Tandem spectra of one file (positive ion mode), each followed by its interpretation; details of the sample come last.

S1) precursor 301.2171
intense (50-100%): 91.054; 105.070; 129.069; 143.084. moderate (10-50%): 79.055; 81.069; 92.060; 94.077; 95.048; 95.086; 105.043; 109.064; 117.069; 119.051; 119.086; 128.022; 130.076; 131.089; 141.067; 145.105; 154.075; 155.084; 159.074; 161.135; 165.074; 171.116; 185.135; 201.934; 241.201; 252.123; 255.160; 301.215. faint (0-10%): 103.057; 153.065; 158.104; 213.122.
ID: Composition C20H29O2+; not identified further. Confidence 0.97. Eluted at 3.3 min.
Ranked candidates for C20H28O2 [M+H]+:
  Etynodiol, C#CC1(O)CCC2C3CCC4=CC(O)CCC4C3CCC21C (10%)
  none of these (90%)
Peak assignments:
  301.215 = C20H29O2+ precursor
  171.116 = C13H15+
  155.084 = C12H11+
  129.069 = C10H9+
  119.086 = C9H11+
  117.069 = C9H9+
  109.064 = C7H9O+
  105.070 = C8H9+
  95.086 = C7H11+
  91.054 = C7H7+
  81.069 = C6H9+

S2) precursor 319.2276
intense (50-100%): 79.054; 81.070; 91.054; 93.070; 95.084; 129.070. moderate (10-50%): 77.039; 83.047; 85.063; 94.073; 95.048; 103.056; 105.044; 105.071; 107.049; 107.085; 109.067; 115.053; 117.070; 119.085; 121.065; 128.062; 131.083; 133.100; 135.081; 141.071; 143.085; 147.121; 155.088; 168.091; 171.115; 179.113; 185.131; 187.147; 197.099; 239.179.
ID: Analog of androstanedione (CC12CCC3C(CCC4CC(=O)CCC43C)C1CCC2=O); mass difference +30.0106, +CH2O. (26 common, 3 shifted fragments) Formula C20H30O3, [M+H]+. The formula is firmer than the structure. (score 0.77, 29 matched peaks). Eluted at 3.3 min.
Peak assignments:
  143.085 = C11H11+
  135.081 = C9H11O+
  133.100 = C10H13+
  129.070 = C10H9+
  128.062 = C10H8+•
  121.065 = C8H9O+
  119.085 = C9H11+
  117.070 = C9H9+
  115.053 = C9H7+
  107.085 = C8H11+
  107.049 = C7H7O+
  95.048 = C6H7O+
  93.070 = C7H9+
  91.054 = C7H7+
  81.070 = C6H9+
  79.054 = C6H7+
  77.039 = C6H5+

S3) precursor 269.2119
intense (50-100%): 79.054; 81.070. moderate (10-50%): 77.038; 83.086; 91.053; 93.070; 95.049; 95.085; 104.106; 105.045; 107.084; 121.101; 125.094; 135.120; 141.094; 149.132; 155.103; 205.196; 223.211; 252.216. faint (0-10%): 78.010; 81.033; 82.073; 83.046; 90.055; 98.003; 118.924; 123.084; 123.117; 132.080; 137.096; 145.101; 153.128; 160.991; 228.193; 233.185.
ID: Composition C16H29O3+; not identified further. Confidence 0.99. Eluted at 3.4 min.
Peak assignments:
  153.128 = C10H17O+
  149.132 = C11H17+
  145.101 = C11H13+
  137.096 = C9H13O+
  123.117 = C9H15+
  121.101 = C9H13+
  107.084 = C8H11+
  95.085 = C7H11+
  95.049 = C6H7O+
  93.070 = C7H9+
  91.053 = C7H7+
  83.086 = C6H11+
  81.070 = C6H9+
  81.033 = C5H5O+
  79.054 = C6H7+
  77.038 = C6H5+

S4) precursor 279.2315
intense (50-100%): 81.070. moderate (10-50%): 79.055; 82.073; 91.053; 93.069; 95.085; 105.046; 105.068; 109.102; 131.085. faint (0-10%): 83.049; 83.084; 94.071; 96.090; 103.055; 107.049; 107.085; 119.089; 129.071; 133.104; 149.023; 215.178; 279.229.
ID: Composition C18H31O2+; not identified further. Confidence 1.00. Eluted at 3.4 min.
Peak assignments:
  279.229 = C18H31O2+ precursor
  215.178 = C16H23+ loss of C2H8O2
  131.085 = C10H11+
  109.102 = C8H13+
  107.085 = C8H11+
  107.049 = C7H7O+
  103.055 = C8H7+
  95.085 = C7H11+
  93.069 = C7H9+
  83.049 = C5H7O+
  81.070 = C6H9+
  79.055 = C6H7+

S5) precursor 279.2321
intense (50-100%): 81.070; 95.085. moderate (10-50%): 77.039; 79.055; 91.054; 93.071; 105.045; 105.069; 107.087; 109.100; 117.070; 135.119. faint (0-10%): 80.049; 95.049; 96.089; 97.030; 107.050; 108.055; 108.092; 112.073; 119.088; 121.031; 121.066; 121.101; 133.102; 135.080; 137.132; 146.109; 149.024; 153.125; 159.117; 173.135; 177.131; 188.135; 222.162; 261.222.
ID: Composition C18H31O2+; not identified further. Confidence 1.00. Eluted at 3.4 min.
Peak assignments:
  261.222 = C18H29O+ loss of H2O
  137.132 = C10H17+
  135.080 = C9H11O+
  133.102 = C10H13+
  121.101 = C9H13+
  117.070 = C9H9+
  109.100 = C8H13+
  105.069 = C8H9+
  95.085 = C7H11+
  95.049 = C6H7O+
  91.054 = C7H7+
  81.070 = C6H9+
  79.055 = C6H7+
  77.039 = C6H5+

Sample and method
Sample origin: Mus musculus
Mass spectrometer: maXis
Study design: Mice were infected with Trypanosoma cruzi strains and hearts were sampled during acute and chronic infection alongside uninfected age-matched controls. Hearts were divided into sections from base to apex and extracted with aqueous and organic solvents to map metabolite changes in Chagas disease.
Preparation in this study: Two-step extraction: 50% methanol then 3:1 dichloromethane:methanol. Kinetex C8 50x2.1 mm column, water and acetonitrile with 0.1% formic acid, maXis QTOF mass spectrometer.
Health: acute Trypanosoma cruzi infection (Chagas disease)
Material: heart tissue
Dataset: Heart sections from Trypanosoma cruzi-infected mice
Tags: Trypanosoma cruzi, Chagas disease, heart sections, cell culture, parasite, acute
